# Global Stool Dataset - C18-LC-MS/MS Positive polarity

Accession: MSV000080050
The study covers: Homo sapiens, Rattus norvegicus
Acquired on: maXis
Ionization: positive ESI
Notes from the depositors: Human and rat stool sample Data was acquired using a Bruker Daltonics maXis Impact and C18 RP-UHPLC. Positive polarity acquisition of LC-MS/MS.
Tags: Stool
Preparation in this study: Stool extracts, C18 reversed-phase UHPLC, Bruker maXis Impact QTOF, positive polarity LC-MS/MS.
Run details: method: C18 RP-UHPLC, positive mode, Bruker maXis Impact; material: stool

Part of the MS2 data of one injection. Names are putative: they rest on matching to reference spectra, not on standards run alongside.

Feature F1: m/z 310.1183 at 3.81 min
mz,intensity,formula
108.0439,130,C6H6NO+
120.0807,111,C8H10N+
130.0652,621,C9H8N+
131.0687,60,
136.0387,171,C7H6NO2+
157.0755,48,C10H9N2+
236.1102,44,
247.0868,40,C16H11N2O+ (CH5NO2 lost)
275.0834,42,
292.1082,999,C17H14N3O2+ (H2O lost)
293.1100,229,
310.1180,132,C17H16N3O3+ (precursor)
Assignment: C17H16N3O3+; most likely C17H15N3O3 as [M+H]+. No structure assigned. (p = 0.76)

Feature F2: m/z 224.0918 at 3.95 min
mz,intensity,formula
108.0445,449,C6H6NO+
109.0476,41,
110.0596,43,
136.0393,999,C7H6NO2+ (C4H8O2 lost)
137.0423,130,
154.0514,47,
178.0850,45,C10H12NO2+ (CH2O2 lost)
206.0805,430,C11H12NO3+ (H2O lost)
207.0839,100,
224.0904,46,C11H14NO4+ (precursor)
Assignment: Level 3: related to the [M+H]+ ion of N-Acetyl Mesalazine, CC(=O)Nc1ccc(O)c(C(=O)O)c1, with +C2H4 (+28.0313 Da). So [M+H]+ of C11H13NO4. Treat the relationship as a lead only.

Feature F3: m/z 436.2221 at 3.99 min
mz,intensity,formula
145.0276,170,C9H5O2+
146.0354,166,C9H6O2+•
148.0391,235,C8H6NO2+
166.0500,189,C8H8NO3+
203.0930,222,C12H13NO2+•
206.0797,124,C11H12NO3+
224.0912,121,C11H14NO4+
265.0843,413,C17H13O3+
290.0787,228,C18H12NO3+
291.0643,499,C18H11O4+
293.0803,172,C18H13O4+
347.1377,175,C21H19N2O3+ (C4H11NO lost)
348.1233,872,C21H18NO4+ (C4H12N2 lost)
349.1243,292,
418.2067,142,
419.1965,237,C25H27N2O4+ (NH3 lost)
420.1961,148,
436.2228,999,C25H30N3O4+ (precursor)
Assignment: C25H30N3O4+; most likely C25H29N3O4 as [M+H]+. No structure assigned. (p = 0.94).
Candidates for C25H29N3O4 [M+H]+, with the chance of each: Cadabicine, O=C1C=Cc2ccc(O)c(c2)Oc2ccc(cc2)C=CC(=O)NCCCNCCCCN1 0.28; O=C1C=Cc2ccc(cc2)Oc2cc(ccc2O)C=CC(=O)NCCCNCCCCN1 (in silico) 0.08; not listed 0.64

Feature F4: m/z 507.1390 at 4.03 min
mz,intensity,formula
156.0103,54,
471.1179,999,C19H16FN8O6+ (2 H2O lost)
472.1197,279,
473.1223,66,
489.1280,911,C19H18FN8O7+ (H2O lost)
490.1306,228,
491.1332,48,
507.1377,337,C19H20FN8O8+ (precursor)
Assignment: Ion C19H20FN8O8+; neutral C19H19FN8O8, RDBE 14; structure open.

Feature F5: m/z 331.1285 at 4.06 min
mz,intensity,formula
108.0806,165,C7H10N+
146.0232,73,
168.1013,67,C9H14NO2+
194.0804,83,C10H12NO3+
225.1015,87,C14H13N2O+
253.0962,79,C15H13N2O2+ (C2H6O3 lost)
257.1268,55,C15H17N2O2+ (C2H2O3 lost)
285.1226,59,C16H17N2O3+ (CH2O2 lost)
295.1068,293,C17H15N2O3+ (2 H2O lost)
313.1176,999,C17H17N2O4+ (H2O lost)
314.1208,167,
331.1279,146,C17H19N2O5+ (precursor)
Assignment: Composition C17H19N2O5+; not identified further. (p = 0.99)

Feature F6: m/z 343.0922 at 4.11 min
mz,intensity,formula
146.0237,42,
146.0594,235,C9H8NO+
160.0388,42,C9H6NO2+
162.0545,51,C9H8NO2+
172.0385,353,C10H6NO2+
173.0416,44,
263.0811,222,C16H11N2O2+ (CH4O4 lost)
264.0831,48,
281.0912,86,C16H13N2O3+ (CH2O3 lost)
307.0709,999,C17H11N2O4+ (2 H2O lost)
308.0730,186,
325.0812,688,C17H13N2O5+ (H2O lost)
326.0841,82,
343.0899,47,C17H15N2O6+ (precursor)
Assignment: Composition C17H15N2O6+; not identified further. (p = 0.95)

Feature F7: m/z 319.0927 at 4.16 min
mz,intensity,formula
171.0904,44,C11H11N2+
199.0861,114,C12H11N2O+
211.0864,100,C13H11N2O+
212.0700,42,C13H10NO2+
213.0651,68,C12H9N2O2+
227.0809,257,C13H11N2O2+ (C2H4O4 lost)
239.0810,127,C14H11N2O2+ (CH4O4 lost)
241.0597,47,C13H9N2O3+ (C2H6O3 lost)
255.0759,469,C14H11N2O3+ (CH2O2 + H2O lost)
256.0789,76,
273.0858,63,C14H13N2O4+ (CH2O2 lost)
283.0710,999,C15H11N2O4+ (2 H2O lost)
284.0740,140,
301.0818,675,C15H13N2O5+ (H2O lost)
302.0835,109,
319.0918,98,C15H15N2O6+ (precursor)
Assignment: C15H15N2O6+; most likely C15H14N2O6 as [M+H]+. No structure assigned. (p = 0.98)

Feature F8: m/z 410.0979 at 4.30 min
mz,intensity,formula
160.0382,47,C9H6NO2+
290.0904,43,C17H12N3O2+
301.0601,49,
318.0856,60,C18H12N3O3+ (C2H4O4 lost)
320.0659,144,C17H10N3O4+ (C3H6O3 lost)
329.0548,55,
330.0863,147,C19H12N3O3+ (CH4O4 lost)
331.0703,71,C19H11N2O4+ (CH5NO3 lost)
338.0765,42,C17H12N3O5+ (C3H4O2 lost)
346.0811,136,C19H12N3O4+ (CH2O2 + H2O lost)
361.1270,42,
374.0764,999,C20H12N3O5+ (2 H2O lost)
375.0786,196,
392.0867,813,C20H14N3O6+ (H2O lost)
393.0898,183,
394.0911,41,
394.1747,69,
410.0977,191,C20H16N3O7+ (precursor)
Assignment: C20H16N3O7+; most likely C20H15N3O7 as [M+H]+. No structure assigned. (p = 0.96)

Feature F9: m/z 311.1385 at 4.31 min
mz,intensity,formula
107.0488,999,C7H7O+
108.0520,76,
118.0646,202,C8H8N+
130.0647,57,C9H8N+
144.0802,260,C10H10N+
145.0847,48,
146.0593,879,C9H8NO+
147.0626,110,
159.0894,55,
170.0591,97,C11H8NO+
188.0697,841,C11H10NO2+
189.0725,76,
218.1180,42,C13H16NO2+ (C5H3NO lost)
265.1912,51,
Assignment: C18H19N2O3+; most likely C18H18N2O3 as [M+H]+. No structure assigned. (p = 0.98).
Candidates for C18H18N2O3 [M+H]+, with the chance of each: O=C(O)C(Cc1c[nH]c2ccccc12)NCc1ccc(O)cc1 0.30; not listed 0.70

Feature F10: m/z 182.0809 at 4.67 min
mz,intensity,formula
97.9680,139,
108.0452,83,
109.1028,96,
115.0563,127,
115.9792,88,
118.9890,85,
122.0577,82,
124.0504,83,
136.0760,999,C8H10NO+ (CH2O2 lost)
137.0766,223,
137.0999,90,
137.9344,82,
138.0909,97,C8H12NO+ (CO2 lost)
140.9789,85,
142.9992,83,
155.1608,93,
163.0683,85,
164.0690,184,C9H10NO2+ (H2O lost)
Assignment: C9H12NO3+; most likely C9H11NO3 as [M+H]+. No structure assigned. (p = 0.97)

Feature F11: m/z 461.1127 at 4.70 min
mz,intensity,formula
108.0441,318,
136.0749,259,C8H10NO+
156.0109,914,
164.0701,999,
165.0737,276,
182.0809,400,
253.0611,133,
270.0850,206,
271.0773,100,
287.0910,134,
288.0963,579,
289.0997,108,
306.1073,498,
401.0884,101,C13H12F3N8O4+ (C2H4O2 lost)
419.0998,119,C13H14F3N8O5+ (C2H2O lost)
443.1013,507,C15H14F3N8O5+ (H2O lost)
444.1081,138,C15H15F3N8O5+•
461.1116,449,C15H16F3N8O6+ (precursor)
Assignment: The ion is best explained as C15H16F3N8O6+.

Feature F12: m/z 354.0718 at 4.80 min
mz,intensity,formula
108.0441,533,
110.0595,489,C6H8NO+
121.0571,77,
126.0550,448,
136.0373,104,
138.0545,818,
139.0613,95,
140.0164,89,
148.0783,64,
156.0659,83,
165.0465,79,
170.0264,999,
171.0272,61,
185.0514,501,
306.0682,109,C14H10F2N3O3+ (CH4S lost)
320.0819,73,C15H12F2N3O3+ (H2S lost)
321.0914,127,C15H13F2N3O3+•
354.0720,329,C15H14F2N3O3S+ (precursor)
Assignment: Level 3: C15H13F2N3O3S | [M+H]+ | 4'-O-Demethyl pantoprazole sulfide or isomer | COc1c(CSc2nc3ccc(OC(F)F)cc3[nH]2)[nH]ccc1=O

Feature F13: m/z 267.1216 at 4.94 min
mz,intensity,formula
119.0827,107,
129.0705,117,
131.0822,97,
133.1007,111,C10H13+
137.0598,109,C8H9O2+
147.0455,142,
148.0498,95,
149.0930,194,
151.0373,173,C8H7O3+
153.0547,99,C8H9O3+
157.1020,94,
165.0532,999,C9H9O3+
166.0566,107,
189.0893,235,C12H13O2+ (C2H6O3 lost)
193.0490,98,C10H9O4+ (C4H10O lost)
203.1055,239,C13H15O2+ (CH2O2 + H2O lost)
207.1012,202,C12H15O3+ (C2H4O2 lost)
221.1163,116,C13H17O3+ (CH2O2 lost)
Assignment: Composition C14H19O5+; not identified further. (p = 0.98)

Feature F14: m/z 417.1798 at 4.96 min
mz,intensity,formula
107.0491,503,C7H7O+
130.0648,261,C9H8N+
131.0677,43,
144.0796,47,C10H10N+
146.0593,149,C9H8NO+
188.0702,999,C11H10NO2+
189.0729,97,
234.0908,135,C16H12NO+
248.1055,42,C17H14NO+
294.1117,543,C18H16NO3+
295.1154,90,
383.1017,48,
Assignment: C25H25N2O4+; most likely C25H24N2O4 as [M+H]+. No structure assigned. (p = 0.99)

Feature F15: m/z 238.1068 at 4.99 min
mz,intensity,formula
108.0440,416,C6H6NO+
109.0485,66,
110.0598,51,
136.0387,999,C7H6NO2+
137.0407,134,
220.0950,559,C12H14NO3+ (H2O lost)
221.0987,83,
238.1071,64,C12H16NO4+ (precursor)
Assignment: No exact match. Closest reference: N-Acetyl Mesalazine, CC(=O)Nc1ccc(O)c(C(=O)O)c1 ([M+H]+ 196.0604), shifted by +42.0470 (+C3H6). So [M+H]+ of C12H15NO4. The scaffold is a hypothesis.

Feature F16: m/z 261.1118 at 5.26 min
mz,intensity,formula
102.0449,213,C8H6+•
103.0545,715,C8H7+
104.0615,999,C8H8+•
105.0687,549,C8H9+
121.0655,460,
131.0480,341,C9H7O+
131.0887,246,
132.0561,492,C9H8O+•
139.0758,190,C8H11O2+
141.0681,204,
145.0647,558,C10H9O+
149.0583,829,C9H9O2+
159.0762,215,
169.1006,223,C13H13+ (C2H4O4 lost)
172.0860,213,
174.0874,303,
200.0827,355,C13H12O2+•
261.1104,488,C15H17O4+ (precursor)
Assignment: Composition C15H17O4+; not identified further. (p = 1.00)

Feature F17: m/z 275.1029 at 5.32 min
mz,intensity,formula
122.0603,108,C7H8NO+
173.1068,52,C11H13N2+
186.0869,48,
189.1014,55,C11H13N2O+ (C3H2O3 lost)
201.0657,61,C11H9N2O2+ (C3H6O2 lost)
201.1020,170,C12H13N2O+ (C2H2O3 lost)
213.1023,59,C13H13N2O+ (CH2O3 lost)
229.0971,435,C13H13N2O2+ (CH2O2 lost)
230.0997,42,
257.0923,999,C14H13N2O3+ (H2O lost)
258.0950,146,
275.1030,84,C14H15N2O4+ (precursor)
Assignment: C14H15N2O4+; most likely C14H14N2O4 as [M+H]+. No structure assigned. Class: Pyridines and derivatives. (p = 0.96)

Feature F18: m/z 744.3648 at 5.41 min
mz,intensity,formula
124.0762,41,
180.1029,999,C7H15FNO3+
181.1058,107,
303.1721,628,
304.1759,146,
317.1145,140,
442.1996,91,
Assignment: Ion C40H48F2N7O5+; neutral C40H47F2N7O5, RDBE 20; structure open.

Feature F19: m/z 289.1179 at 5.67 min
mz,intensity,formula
108.0802,113,C7H10N+
118.0643,99,C8H8N+
126.0901,89,C7H12NO+
135.0915,524,C8H11N2+
136.0948,55,
149.0695,64,C8H9N2O+
153.1020,105,C8H13N2O+
198.0912,65,C13H12NO+ (C2H5NO3 lost)
201.1023,77,C12H13N2O+ (C3H4O3 lost)
215.1176,107,C13H15N2O+ (C2H2O3 lost)
226.0850,69,C14H12NO2+ (CH5NO2 lost)
228.0896,60,
229.0960,242,C13H13N2O2+ (C2H4O2 lost)
243.1123,999,C14H15N2O2+ (CH2O2 lost)
244.1147,168,
271.1071,985,C15H15N2O3+ (H2O lost)
272.1102,187,
289.1185,160,C15H17N2O4+ (precursor)
Assignment: C15H17N2O4+; most likely C15H16N2O4 as [M+H]+. No structure assigned. Class: Organooxygen compounds. (p = 0.96)

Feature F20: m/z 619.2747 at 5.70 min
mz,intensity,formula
180.1014,145,C10H14NO2+
234.1099,45,
303.1682,49,C17H23N2O3+
311.1016,275,C17H15N2O4+
312.1051,57,
329.1127,999,C17H17N2O5+
330.1162,207,
331.1625,48,C18H23N2O4+
475.9919,52,
476.1793,143,C26H26N3O6+
477.9875,107,
494.1916,489,
495.1937,158,
496.1947,58,
540.0063,254,
558.0131,49,
617.2607,80,
619.2756,433,C33H39N4O8+ (precursor)
Assignment: C33H39N4O8+; most likely C33H38N4O8 as [M+H]+. No structure assigned. Class: Tetrapyrroles and derivatives. (p = 0.92)

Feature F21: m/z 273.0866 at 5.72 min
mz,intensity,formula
120.0430,159,C7H6NO+
122.0598,110,C7H8NO+
156.0691,108,
171.0914,216,C11H11N2+
182.0596,115,C12H8NO+ (C2H5NO3 lost)
184.0652,186,
199.0852,400,C12H11N2O+ (C2H2O3 lost)
201.1023,134,C12H13N2O+ (C2O3 lost)
211.0862,92,C13H11N2O+ (CH2O3 lost)
212.0617,94,
227.0807,479,C13H11N2O2+ (CH2O2 lost)
228.0830,107,
229.0959,292,C13H13N2O2+ (CO2 lost)
240.0522,211,C13H8N2O3+•
255.0762,999,C14H11N2O3+ (H2O lost)
256.0774,170,
257.0906,763,
273.0869,146,C14H13N2O4+ (precursor)
Assignment: C14H13N2O4+; most likely C14H12N2O4 as [M+H]+. No structure assigned. (p = 0.89)

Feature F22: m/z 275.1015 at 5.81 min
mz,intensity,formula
122.0594,159,C7H8NO+
132.0488,82,
155.0685,98,C8H11O3+
171.0911,98,C11H11N2+
173.1055,82,C11H13N2+
184.0657,91,
186.0916,169,C12H12NO+ (C2H3NO3 lost)
199.0862,320,C12H11N2O+ (C2H4O3 lost)
201.1024,163,C12H13N2O+ (C2H2O3 lost)
212.0666,90,
213.1007,122,C13H13N2O+ (CH2O3 lost)
227.0792,191,C13H11N2O2+ (CH4O2 lost)
229.0965,355,C13H13N2O2+ (CH2O2 lost)
255.0761,257,
256.0813,187,
257.0916,999,C14H13N2O3+ (H2O lost)
258.0941,82,
275.1008,109,C14H15N2O4+ (precursor)
Assignment: C14H15N2O4+; most likely C14H14N2O4 as [M+H]+. No structure assigned. (p = 0.82)

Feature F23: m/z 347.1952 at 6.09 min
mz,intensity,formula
150.0919,145,
192.1029,149,
201.1362,119,
215.1529,128,C14H19N2+
227.1181,118,C14H15N2O+
228.1254,119,C14H16N2O+•
229.1324,268,C14H17N2O+
241.1324,145,C15H17N2O+
243.1480,999,C15H19N2O+
244.1491,234,
259.1424,155,C15H19N2O2+ (C4H8O2 lost)
269.1632,181,C17H21N2O+ (C2H6O3 lost)
273.1233,233,C15H17N2O3+ (C4H10O lost)
274.1650,128,C16H22N2O2+•
287.1747,976,C17H23N2O2+ (C2H4O2 lost)
301.1519,215,C17H21N2O3+ (C2H6O lost)
329.1857,155,C19H25N2O3+ (H2O lost)
347.1943,600,C19H27N2O4+ (precursor)
Assignment: C19H27N2O4+; most likely C19H26N2O4 as [M+H]+. No structure assigned. (p = 0.94)

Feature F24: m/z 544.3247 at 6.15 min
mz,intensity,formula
133.0985,388,
154.0488,341,C7H8NO3+
156.0111,208,
159.1129,228,
161.1338,235,
166.0853,201,C9H12NO2+
173.1319,194,C13H17+
175.1506,221,
189.1234,231,
218.0799,245,C12H12NO3+
225.1609,209,
227.1397,410,
236.0917,719,C12H14NO4+
295.2415,312,C22H31+
337.2515,999,C24H33O+
338.2531,459,
490.2918,651,C31H40NO4+ (3 H2O lost)
491.2957,291,
Assignment: C31H46NO7+; most likely C31H45NO7 as [M+H]+. No structure assigned. Class: Steroids and steroid derivatives. (p = 0.93).
Candidates for C31H45NO7 [M+H]+, with the chance of each: CC(CCC(=O)Nc1ccc(O)c(C(=O)O)c1)C1CCC2C3C(O)CC4CC(O)CCC4(C)C3CC(O)C12C (in silico) 0.19; not listed 0.81

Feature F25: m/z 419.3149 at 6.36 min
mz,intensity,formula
95.0854,374,C7H11+
119.0844,405,C9H11+
143.0855,629,C11H11+
145.1004,999,C11H13+
157.1000,410,C12H13+
169.1020,580,
183.1159,426,C14H15+
185.1329,499,C14H17+
197.1303,553,C15H17+
225.1619,464,C17H21+
239.1790,408,
251.1774,835,
253.1914,427,
269.1911,518,
294.1344,578,
347.2722,569,C26H35+ (H8O4 lost)
365.2849,586,
383.2928,923,C26H39O2+ (2 H2O lost)
Assignment: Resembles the [M+H-H2O]+ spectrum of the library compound (CC(CCC(O)CCO)C1CCC2C3C(O)CC4CC(O)CCC4(C)C3CC(O)C12C, m/z 421.3312); the precursor differs by -H2. Ion formula C26H43O4+. The scaffold is a hypothesis.

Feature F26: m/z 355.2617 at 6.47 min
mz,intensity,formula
105.0684,612,C8H9+
107.0852,473,C8H11+
109.1006,471,C8H13+
119.0859,450,C9H11+
121.0999,396,C9H13+
131.0844,338,C10H11+
133.1005,967,C10H13+
145.1004,360,C11H13+
147.1161,999,C11H15+
149.1314,504,C11H17+
159.1159,389,C12H15+
161.1320,741,C12H17+
163.1498,371,
187.1477,356,C14H19+
201.1625,513,C15H21+
215.1775,520,C16H23+
247.1667,406,C16H23O2+
261.1855,708,
Assignment: C24H35O2+; most likely C24H38O4 as [M+H-2H2O]+. No structure assigned. Class: Steroids and steroid derivatives. (p = 0.87).
Candidates for C24H38O4 [M+H-2H2O]+, with the chance of each: 3alpha,12beta-Dihydroxy-5beta-chol-9(11)-en-24-oic Acid, CC(CCC(=O)O)C1CCC2C3CCC4CC(O)CCC4(C)C3=CC(O)C12C 0.07; CC(CCC(=O)O)C1CCC2C3C(O)CC4CCC=CC4(C)C3CC(O)C12C 0.03; not listed 0.90

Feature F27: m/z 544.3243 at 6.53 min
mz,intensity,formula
145.1021,190,
147.1149,177,
199.1497,228,
209.1279,217,
213.1638,257,C16H21+
218.0816,230,C12H12NO3+
225.1588,181,
227.1407,316,C16H19O+
227.1779,200,C17H23+
236.0905,382,C12H14NO4+
237.0913,223,C16H13O2+
237.1636,192,C18H21+
319.2420,408,C24H31+
320.2450,265,
337.2522,999,C24H33O+
338.2544,430,
490.2936,861,C31H40NO4+ (3 H2O lost)
491.2961,460,C28H43O7+ (C3H3N lost)
Assignment: C31H46NO7+; most likely C31H45NO7 as [M+H]+. No structure assigned. Class: Steroids and steroid derivatives. (p = 0.95).
Candidates for C31H45NO7 [M+H]+, with the chance of each: CC(CCC(=O)Nc1ccc(O)c(C(=O)O)c1)C1CCC2C3C(O)CC4CC(O)CCC4(C)C3CC(O)C12C (in silico) 0.19; not listed 0.81

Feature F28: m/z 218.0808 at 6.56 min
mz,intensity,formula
103.0532,63,C8H7+
115.0517,59,
117.0691,107,C9H9+
129.0567,52,
143.0725,169,C10H9N+•
144.0799,603,C10H10N+ (C2H2O3 lost)
145.0837,89,
146.0218,43,
154.0653,91,C11H8N+ (CH2O2 + H2O lost)
156.0800,147,C11H10N+ (CH2O3 lost)
157.0506,227,C10H7NO+•
170.0583,112,C11H8NO+ (CH4O2 lost)
171.0629,60,
172.0755,761,C11H10NO+ (CH2O2 lost)
185.0453,168,C11H7NO2+•
200.0703,999,C12H10NO2+ (H2O lost)
201.0733,168,
218.0793,69,C12H12NO3+ (precursor)
Assignment: Composition C12H12NO3+; not identified further. (p = 1.00) May be an in-source fragment of F27.

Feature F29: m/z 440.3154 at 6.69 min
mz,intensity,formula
121.0921,81,
122.0960,49,C8H12N+
132.0111,56,
134.0951,79,C9H12N+
135.1042,48,
155.0677,45,
159.1125,45,
174.1367,50,
195.1334,45,
215.1773,79,C16H23+
241.1953,57,C18H25+
336.2674,70,C24H34N+
362.2825,107,C26H36N+ (C2H6O3 lost)
363.2837,70,
380.2939,758,C26H38NO+ (C2H4O2 lost)
381.2976,225,
438.1689,50,
440.3148,999,C28H42NO3+ (precursor)
Assignment: Composition C28H42NO3+; not identified further. (p = 0.97)
